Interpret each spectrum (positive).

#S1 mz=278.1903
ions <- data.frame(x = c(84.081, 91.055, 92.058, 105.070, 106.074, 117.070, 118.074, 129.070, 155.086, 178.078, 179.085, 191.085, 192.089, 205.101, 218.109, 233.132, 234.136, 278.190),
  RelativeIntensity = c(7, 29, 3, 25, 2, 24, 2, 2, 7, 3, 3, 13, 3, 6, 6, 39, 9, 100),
  ion = c("C5H10N+", "C7H7+", NA, "C8H9+", NA, "C9H9+", NA, "C10H9+", "C12H11+", NA, "C14H11+", "C15H11+", NA, "C16H13+", "C17H14+•", "C18H17+", NA, "precursor"))
ID: The ion is C20H24N+. Class: Dibenzocycloheptenes. (p = 1.00). tR 233 s.

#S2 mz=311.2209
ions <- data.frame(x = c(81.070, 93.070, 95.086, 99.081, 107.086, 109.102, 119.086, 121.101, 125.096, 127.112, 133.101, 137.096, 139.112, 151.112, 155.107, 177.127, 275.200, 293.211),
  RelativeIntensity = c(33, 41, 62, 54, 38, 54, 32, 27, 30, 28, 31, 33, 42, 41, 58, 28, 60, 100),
  ion = c("C6H9+", "C7H9+", "C7H11+", "C6H11O+", "C8H11+", "C8H13+", "C9H11+", "C9H13+", NA, "C8H15O+", "C10H13+", "C9H13O+", "C9H15O+", "C10H15O+", "C9H15O2+", "C12H17O+", "C18H27O2+", "C18H29O3+"))
ID: The ion is C18H31O4+. (p = 1.00). tR 254 s.

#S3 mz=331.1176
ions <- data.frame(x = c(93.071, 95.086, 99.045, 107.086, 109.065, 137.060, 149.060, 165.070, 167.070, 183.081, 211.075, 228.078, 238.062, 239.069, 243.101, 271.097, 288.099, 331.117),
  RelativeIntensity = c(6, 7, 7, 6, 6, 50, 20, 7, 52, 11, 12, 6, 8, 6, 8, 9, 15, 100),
  ion = c(NA, "C7H11+", "C5H7O2+", "C8H11+", "C7H9O+", "C8H9O2+", "C9H9O2+", "C13H9+", "C9H11O3+", "C13H11O+", "C14H11O2+", "C14H12O3+•", "C15H10O3+•", NA, "C15H15O3+", "C16H15O4+", "C16H16O5+•", "precursor"))
ID: Likely formula C18H18O6 ([M+H]+, ion C18H19O6+). (p = 0.81). tR 236 s.

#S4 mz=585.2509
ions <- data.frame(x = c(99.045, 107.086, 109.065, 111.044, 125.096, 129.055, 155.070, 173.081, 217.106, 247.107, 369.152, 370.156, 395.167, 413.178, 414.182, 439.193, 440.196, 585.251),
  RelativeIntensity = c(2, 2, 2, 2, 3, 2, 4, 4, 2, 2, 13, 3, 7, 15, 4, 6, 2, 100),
  ion = c("C5H7O2+", "C8H11+", "C7H9O+", "C6H7O2+", NA, "C6H9O3+", "C8H11O3+", "C8H13O4+", "C10H17O5+", NA, "C16H26NaO8+", NA, "C18H28NaO8+", "C18H30NaO9+", NA, "C20H32NaO9+", NA, "precursor"))
ID: Likely formula C26H42O13 ([M+Na]+, ion C26H42NaO13+). Class: Carboxylic acids and derivatives. Another ion of the same compound would help confirm this. (p = 0.90). tR 247 s.

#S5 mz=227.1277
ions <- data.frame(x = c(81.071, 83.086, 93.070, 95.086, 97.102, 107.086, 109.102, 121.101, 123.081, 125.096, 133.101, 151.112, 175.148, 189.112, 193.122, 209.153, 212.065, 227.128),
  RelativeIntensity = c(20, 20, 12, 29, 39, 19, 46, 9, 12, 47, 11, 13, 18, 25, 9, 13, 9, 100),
  ion = c("C6H9+", "C6H11+", "C7H9+", "C7H11+", "C7H13+", "C8H11+", "C8H13+", "C9H13+", NA, NA, "C10H13+", "C10H15O+", NA, "C9H17O4+", NA, NA, NA, "precursor"))
ID: The ion is C12H19O4+. May be an in-source fragment. (p = 0.99). tR 244 s.

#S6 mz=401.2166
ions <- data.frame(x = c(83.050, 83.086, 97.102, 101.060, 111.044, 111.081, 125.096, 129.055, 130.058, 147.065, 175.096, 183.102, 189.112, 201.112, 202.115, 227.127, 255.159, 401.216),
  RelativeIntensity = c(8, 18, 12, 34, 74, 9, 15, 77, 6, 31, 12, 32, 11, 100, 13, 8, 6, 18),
  ion = c("C5H7O+", "C6H11+", "C7H13+", "C5H9O2+", "C6H7O2+", "C7H11O+", NA, "C6H9O3+", NA, "C6H11O4+", "C8H15O4+", "C10H15O3+", "C9H17O4+", "C10H17O4+", NA, "C12H19O4+", "C14H23O4+", "precursor"))
ID: The ion is C20H33O8+. (p = 0.91). tR 227 s.

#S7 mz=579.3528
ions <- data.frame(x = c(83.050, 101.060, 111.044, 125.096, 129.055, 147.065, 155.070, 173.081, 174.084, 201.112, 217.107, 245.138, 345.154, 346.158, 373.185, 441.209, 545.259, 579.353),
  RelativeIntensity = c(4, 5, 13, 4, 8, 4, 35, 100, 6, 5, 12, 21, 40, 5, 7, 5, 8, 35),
  ion = c(NA, "C5H9O2+", "C6H7O2+", NA, "C6H9O3+", NA, "C8H11O3+", "C8H13O4+", NA, "C10H17O4+", "C10H17O5+", "C12H21O5+", "C16H25O8+", NA, "C18H29O8+", NA, NA, "precursor"))
ID: Tentative composition C32H51O9+. (p = 0.83). tR 240 s.

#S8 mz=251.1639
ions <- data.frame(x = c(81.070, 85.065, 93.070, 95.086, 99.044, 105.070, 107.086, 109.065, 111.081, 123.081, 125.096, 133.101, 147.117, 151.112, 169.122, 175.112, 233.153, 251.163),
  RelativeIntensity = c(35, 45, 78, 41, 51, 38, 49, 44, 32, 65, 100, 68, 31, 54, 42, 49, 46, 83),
  ion = c("C6H9+", "C5H9O+", "C7H9+", "C7H11+", "C5H7O2+", "C8H9+", "C8H11+", "C7H9O+", "C7H11O+", NA, NA, "C10H13+", "C11H15+", "C10H15O+", "C10H17O2+", "C12H15O+", "C15H21O2+", "precursor"))
ID: The ion is C15H23O3+. (p = 1.00). tR 231 s.

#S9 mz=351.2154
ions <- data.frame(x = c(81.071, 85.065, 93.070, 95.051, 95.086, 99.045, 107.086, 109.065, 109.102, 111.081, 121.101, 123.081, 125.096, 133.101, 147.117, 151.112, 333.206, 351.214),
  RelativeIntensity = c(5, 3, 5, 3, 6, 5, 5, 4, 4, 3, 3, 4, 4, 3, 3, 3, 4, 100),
  ion = c("C6H9+", "C5H9O+", "C7H9+", NA, "C7H11+", NA, "C8H11+", "C7H9O+", "C8H13+", "C7H11O+", "C9H13+", NA, NA, "C10H13+", "C11H15+", "C10H15O+", "C20H29O4+", "precursor"))
ID: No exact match. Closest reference: FA 18:3;O2 ([M+H-H2O]+ 293.2111), shifted by +58.0055 (+C2H2O2). Ion formula C20H31O5+. The link is tentative. tR 247 s.

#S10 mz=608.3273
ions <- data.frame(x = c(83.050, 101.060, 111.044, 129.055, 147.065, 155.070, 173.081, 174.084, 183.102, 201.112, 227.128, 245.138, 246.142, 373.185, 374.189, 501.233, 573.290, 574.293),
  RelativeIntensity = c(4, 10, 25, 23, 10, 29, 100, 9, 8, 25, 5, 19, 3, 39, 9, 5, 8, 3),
  ion = c(NA, "C5H9O2+", "C6H7O2+", "C6H9O3+", "C6H11O4+", "C8H11O3+", "C8H13O4+", NA, "C10H15O3+", "C10H17O4+", "C12H19O4+", "C12H21O5+", NA, "C18H29O8+", NA, NA, "C28H45O12+", NA))
ID: Likely formula C28H46O13 ([M+NH4]+, ion C28H50NO13+). Class: Carboxylic acids and derivatives. (p = 0.98). tR 260 s.
Candidates for C28H46O13 [M+NH4]+, with the chance of each: O=C(O)CCCCC(=O)OCCCCOC(=O)CCCCC(=O)OCCCCOC(=O)CCCCC(=O)OCCO (in silico) (0.19); not listed (0.81)

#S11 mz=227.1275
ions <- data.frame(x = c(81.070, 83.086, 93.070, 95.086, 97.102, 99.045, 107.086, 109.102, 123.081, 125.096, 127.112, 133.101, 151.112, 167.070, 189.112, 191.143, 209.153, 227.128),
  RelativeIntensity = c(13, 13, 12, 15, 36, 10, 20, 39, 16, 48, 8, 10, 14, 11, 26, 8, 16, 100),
  ion = c("C6H9+", "C6H11+", "C7H9+", "C7H11+", "C7H13+", "C5H7O2+", "C8H11+", "C8H13+", NA, NA, "C8H15O+", "C10H13+", "C10H15O+", "C9H11O3+", "C9H17O4+", NA, NA, "precursor"))
ID: The ion is C12H19O4+. May be an in-source fragment. (p = 0.99). tR 238 s.

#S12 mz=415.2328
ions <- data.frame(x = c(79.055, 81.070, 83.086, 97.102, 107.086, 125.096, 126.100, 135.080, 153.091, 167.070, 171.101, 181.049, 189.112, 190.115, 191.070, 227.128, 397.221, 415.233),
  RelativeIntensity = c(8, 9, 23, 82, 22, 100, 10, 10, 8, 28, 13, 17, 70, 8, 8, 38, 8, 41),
  ion = c("C6H7+", "C6H9+", "C6H11+", "C7H13+", "C8H11+", NA, NA, NA, "C9H13O2+", "C9H11O3+", "C9H15O3+", "C9H9O4+", "C9H17O4+", NA, "C11H11O3+", "C12H19O4+", "C21H33O7+", "precursor"))
ID: The ion is C21H35O8+. (p = 0.94). tR 237 s.

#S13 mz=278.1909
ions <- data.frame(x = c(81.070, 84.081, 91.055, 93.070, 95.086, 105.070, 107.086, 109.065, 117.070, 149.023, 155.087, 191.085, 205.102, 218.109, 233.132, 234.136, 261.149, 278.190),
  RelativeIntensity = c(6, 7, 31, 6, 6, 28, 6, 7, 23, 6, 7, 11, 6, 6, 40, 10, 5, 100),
  ion = c("C6H9+", "C5H10N+", "C7H7+", "C7H9+", "C7H11+", "C8H9+", "C8H11+", NA, "C9H9+", NA, NA, "C15H11+", "C16H13+", "C17H14+•", "C18H17+", NA, NA, "precursor"))
ID: The ion is C20H24N+. Class: Dibenzocycloheptenes. (p = 1.00). tR 239 s.

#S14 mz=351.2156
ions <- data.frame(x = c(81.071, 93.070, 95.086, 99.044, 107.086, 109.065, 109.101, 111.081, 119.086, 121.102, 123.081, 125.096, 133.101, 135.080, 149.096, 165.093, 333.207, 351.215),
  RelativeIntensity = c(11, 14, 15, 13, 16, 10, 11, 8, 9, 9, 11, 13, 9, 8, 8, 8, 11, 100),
  ion = c("C6H9+", "C7H9+", "C7H11+", NA, "C8H11+", "C7H9O+", "C8H13+", "C7H11O+", "C9H11+", "C9H13+", NA, NA, "C10H13+", NA, "C10H13O+", NA, "C20H29O4+", "precursor"))
ID: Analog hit: FA 18:3;O2 | [M+H-H2O]+ | delta +58.0055 | +C2H2O2. Ion formula C20H31O5+. Treat the relationship as a lead only. tR 253 s.

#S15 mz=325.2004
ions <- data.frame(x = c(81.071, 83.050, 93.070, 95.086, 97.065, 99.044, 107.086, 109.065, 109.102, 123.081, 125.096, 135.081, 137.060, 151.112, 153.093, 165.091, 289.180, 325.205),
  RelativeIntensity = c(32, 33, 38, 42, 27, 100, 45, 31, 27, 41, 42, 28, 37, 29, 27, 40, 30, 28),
  ion = c("C6H9+", "C5H7O+", "C7H9+", "C7H11+", "C6H9O+", "C5H7O2+", "C8H11+", "C7H9O+", "C8H13+", NA, NA, NA, "C8H9O2+", "C10H15O+", NA, "C10H13O2+", "C18H25O3+", "precursor"))
ID: Likely formula C18H28O5 ([M+H]+, ion C18H29O5+). (p = 0.88). tR 233 s.
Candidates for C18H28O5 [M+H]+, with the chance of each: Hymeglusin, CC(=CC(=O)O)C=C(C)CC(C)CCCCC1OC(=O)C1CO (0.09); CC12CC3OCCCC3OC1CC1OC3CCCOC3CC1O2 (0.05); not listed (0.86)

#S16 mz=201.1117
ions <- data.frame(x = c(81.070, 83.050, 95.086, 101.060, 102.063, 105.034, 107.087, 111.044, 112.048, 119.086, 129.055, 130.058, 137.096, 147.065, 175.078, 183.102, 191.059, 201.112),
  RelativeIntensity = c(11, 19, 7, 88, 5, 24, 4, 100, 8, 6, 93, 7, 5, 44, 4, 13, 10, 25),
  ion = c("C6H9+", "C5H7O+", "C7H11+", "C5H9O2+", NA, "C7H5O+", NA, "C6H7O2+", NA, "C9H11+", "C6H9O3+", NA, "C9H13O+", "C6H11O4+", NA, "C10H15O3+", NA, "precursor"))
ID: The ion is C10H17O4+. May be an in-source fragment. (p = 1.00). tR 225 s.

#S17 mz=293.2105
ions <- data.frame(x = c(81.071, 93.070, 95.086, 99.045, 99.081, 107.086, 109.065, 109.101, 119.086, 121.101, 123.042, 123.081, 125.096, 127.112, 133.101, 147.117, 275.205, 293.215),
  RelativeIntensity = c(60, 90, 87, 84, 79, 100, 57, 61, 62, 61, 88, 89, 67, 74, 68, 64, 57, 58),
  ion = c("C6H9+", "C7H9+", "C7H11+", "C5H7O2+", "C6H11O+", "C8H11+", "C7H9O+", "C8H13+", "C9H11+", "C9H13+", NA, NA, NA, "C8H15O+", "C10H13+", "C11H15+", NA, "precursor"))
ID: The ion is C18H29O3+. (p = 1.00). tR 239 s.

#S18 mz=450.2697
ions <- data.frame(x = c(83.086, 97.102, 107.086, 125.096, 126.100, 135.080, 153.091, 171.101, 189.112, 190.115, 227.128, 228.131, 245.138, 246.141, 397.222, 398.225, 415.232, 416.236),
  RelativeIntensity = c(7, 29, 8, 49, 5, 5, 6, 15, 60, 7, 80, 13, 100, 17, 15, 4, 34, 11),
  ion = c("C6H11+", "C7H13+", "C8H11+", NA, NA, NA, "C9H13O2+", "C9H15O3+", "C9H17O4+", NA, "C12H19O4+", NA, "C12H21O5+", NA, "C21H33O7+", NA, "C21H35O8+", NA))
ID: Tentative composition C21H40NO9+. tR 239 s.

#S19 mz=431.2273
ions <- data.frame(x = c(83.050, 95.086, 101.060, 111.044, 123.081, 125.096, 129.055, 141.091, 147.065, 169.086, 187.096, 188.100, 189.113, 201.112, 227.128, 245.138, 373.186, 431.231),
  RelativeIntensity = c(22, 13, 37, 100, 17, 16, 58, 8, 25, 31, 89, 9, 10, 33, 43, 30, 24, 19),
  ion = c("C5H7O+", "C7H11+", "C5H9O2+", "C6H7O2+", NA, NA, "C6H9O3+", "C8H13O2+", "C6H11O4+", "C9H13O3+", "C9H15O4+", NA, "C9H17O4+", "C10H17O4+", "C12H19O4+", "C12H21O5+", "C18H29O8+", "precursor"))
ID: The ion is C21H35O9+. (p = 0.92). tR 226 s.

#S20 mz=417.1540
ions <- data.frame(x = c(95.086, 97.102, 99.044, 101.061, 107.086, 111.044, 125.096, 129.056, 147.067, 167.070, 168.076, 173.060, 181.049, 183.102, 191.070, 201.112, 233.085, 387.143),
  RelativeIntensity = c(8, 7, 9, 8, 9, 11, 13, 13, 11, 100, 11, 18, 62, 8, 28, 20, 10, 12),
  ion = c("C7H11+", "C7H13+", "C5H7O2+", NA, "C8H11+", "C6H7O2+", NA, NA, NA, "C9H11O3+", NA, "C11H9O2+", "C9H9O4+", "C10H15O3+", "C11H11O3+", "C10H17O4+", NA, "C21H23O7+"))
ID: The ion is C22H25O8+. (p = 0.97). tR 236 s.

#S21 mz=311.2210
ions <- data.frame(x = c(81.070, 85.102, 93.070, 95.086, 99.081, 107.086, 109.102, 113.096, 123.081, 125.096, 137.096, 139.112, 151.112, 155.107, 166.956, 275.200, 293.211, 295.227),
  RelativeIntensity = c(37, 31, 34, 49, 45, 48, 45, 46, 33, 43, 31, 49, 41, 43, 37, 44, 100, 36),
  ion = c("C6H9+", "C6H13+", "C7H9+", "C7H11+", "C6H11O+", "C8H11+", "C8H13+", "C7H13O+", NA, NA, "C9H13O+", "C9H15O+", "C10H15O+", "C9H15O2+", NA, "C18H27O2+", "C18H29O3+", NA))
ID: The ion is C18H31O4+. (p = 0.99). tR 248 s.

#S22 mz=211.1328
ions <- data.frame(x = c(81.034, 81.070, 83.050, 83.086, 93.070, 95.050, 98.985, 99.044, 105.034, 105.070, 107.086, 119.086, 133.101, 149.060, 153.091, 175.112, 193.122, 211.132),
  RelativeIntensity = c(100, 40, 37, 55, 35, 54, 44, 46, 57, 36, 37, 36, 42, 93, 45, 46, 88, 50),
  ion = c("C5H5O+", "C6H9+", "C5H7O+", "C6H11+", "C7H9+", "C6H7O+", NA, "C5H7O2+", "C7H5O+", "C8H9+", "C8H11+", "C9H11+", "C10H13+", "C9H9O2+", "C9H13O2+", "C12H15O+", "C12H17O2+", "precursor"))
ID: The ion is C12H19O3+. (p = 1.00). tR 247 s.

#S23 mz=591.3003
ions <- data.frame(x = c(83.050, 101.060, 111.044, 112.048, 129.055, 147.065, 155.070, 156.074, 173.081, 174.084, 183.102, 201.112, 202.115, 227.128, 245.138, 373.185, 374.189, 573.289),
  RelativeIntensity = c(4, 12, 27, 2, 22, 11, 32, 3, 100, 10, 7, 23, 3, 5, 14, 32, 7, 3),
  ion = c("C5H7O+", "C5H9O2+", "C6H7O2+", NA, "C6H9O3+", "C6H11O4+", "C8H11O3+", NA, "C8H13O4+", NA, "C10H15O3+", "C10H17O4+", NA, "C12H19O4+", "C12H21O5+", "C18H29O8+", NA, NA))
ID: Likely formula C28H46O13 ([M+H]+, ion C28H47O13+). Class: Carboxylic acids and derivatives. (p = 0.92). tR 261 s.

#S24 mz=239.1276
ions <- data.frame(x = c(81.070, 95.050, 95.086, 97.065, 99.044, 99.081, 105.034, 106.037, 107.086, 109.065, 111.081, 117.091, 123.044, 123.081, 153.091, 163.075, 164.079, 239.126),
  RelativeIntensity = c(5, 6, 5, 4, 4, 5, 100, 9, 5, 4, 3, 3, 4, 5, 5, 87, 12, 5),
  ion = c("C6H9+", "C6H7O+", "C7H11+", NA, "C5H7O2+", "C6H11O+", "C7H5O+", NA, "C8H11+", NA, NA, NA, NA, NA, "C9H13O2+", "C10H11O2+", NA, "precursor"))
ID: The ion is C13H19O4+. Class: Benzene and substituted derivatives. (p = 1.00). tR 234 s.

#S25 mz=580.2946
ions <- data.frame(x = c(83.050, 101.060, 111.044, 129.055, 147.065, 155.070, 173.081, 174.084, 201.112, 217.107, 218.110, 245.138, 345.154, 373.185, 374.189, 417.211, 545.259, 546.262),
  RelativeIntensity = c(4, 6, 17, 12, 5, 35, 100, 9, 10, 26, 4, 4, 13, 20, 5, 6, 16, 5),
  ion = c(NA, "C5H9O2+", "C6H7O2+", "C6H9O3+", "C6H11O4+", "C8H11O3+", "C8H13O4+", NA, "C10H17O4+", "C10H17O5+", NA, "C12H21O5+", "C16H25O8+", "C18H29O8+", NA, "C20H33O9+", "C26H41O12+", NA))
ID: Likely formula C26H42O13 ([M+NH4]+, ion C26H46NO13+). Class: Carboxylic acids and derivatives. (p = 0.97). tR 245 s.

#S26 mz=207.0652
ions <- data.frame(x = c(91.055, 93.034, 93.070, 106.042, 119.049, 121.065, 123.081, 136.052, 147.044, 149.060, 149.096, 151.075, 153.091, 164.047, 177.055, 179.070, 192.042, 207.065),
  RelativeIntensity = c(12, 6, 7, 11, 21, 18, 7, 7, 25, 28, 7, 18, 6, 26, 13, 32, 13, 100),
  ion = c("C7H7+", "C6H5O+", "C7H9+", "C7H6O+•", "C8H7O+", "C8H9O+", NA, "C8H8O2+•", "C9H7O2+", "C9H9O2+", NA, "C9H11O2+", NA, "C9H8O3+•", "C10H9O3+", "C10H11O3+", "C10H8O4+•", "precursor"))
ID: The ion is C11H11O4+. (p = 1.00). tR 241 s.

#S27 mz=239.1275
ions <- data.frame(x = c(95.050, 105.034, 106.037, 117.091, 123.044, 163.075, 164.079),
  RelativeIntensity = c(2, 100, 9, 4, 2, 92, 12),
  ion = c(NA, "C7H5O+", NA, "C6H13O2+", NA, "C10H11O2+", NA))
ID: Likely formula C13H18O4 ([M+H]+, ion C13H19O4+). Class: Benzene and substituted derivatives. (p = 0.97). tR 228 s.

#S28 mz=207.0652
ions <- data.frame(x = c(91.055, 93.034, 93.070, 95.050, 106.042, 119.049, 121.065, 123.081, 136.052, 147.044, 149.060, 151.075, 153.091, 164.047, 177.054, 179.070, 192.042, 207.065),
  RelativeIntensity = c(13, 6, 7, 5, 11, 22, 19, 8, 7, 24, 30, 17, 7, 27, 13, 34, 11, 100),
  ion = c("C7H7+", "C6H5O+", "C7H9+", "C6H7O+", "C7H6O+•", "C8H7O+", "C8H9O+", NA, "C8H8O2+•", "C9H7O2+", "C9H9O2+", "C9H11O2+", NA, "C9H8O3+•", "C10H9O3+", "C10H11O3+", "C10H8O4+•", "precursor"))
ID: The ion is C11H11O4+. (p = 1.00). tR 234 s.

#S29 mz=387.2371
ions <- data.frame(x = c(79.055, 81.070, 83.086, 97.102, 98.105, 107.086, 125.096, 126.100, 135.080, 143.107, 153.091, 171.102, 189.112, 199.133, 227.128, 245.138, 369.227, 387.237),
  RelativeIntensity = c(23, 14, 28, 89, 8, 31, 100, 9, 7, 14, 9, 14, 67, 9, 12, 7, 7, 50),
  ion = c("C6H7+", "C6H9+", "C6H11+", "C7H13+", NA, "C8H11+", NA, NA, NA, "C8H15O2+", "C9H13O2+", "C9H15O3+", "C9H17O4+", "C11H19O3+", "C12H19O4+", "C12H21O5+", "C20H33O6+", "precursor"))
ID: The ion is C20H35O7+. (p = 0.97). tR 229 s.

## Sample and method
Listed for the study as a whole: Homo sapiens, environmental samples
MS platform: Orbitrap (Q-Exactive)
Preparation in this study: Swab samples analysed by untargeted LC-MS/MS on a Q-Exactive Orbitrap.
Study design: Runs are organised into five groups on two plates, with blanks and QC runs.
Material: swab
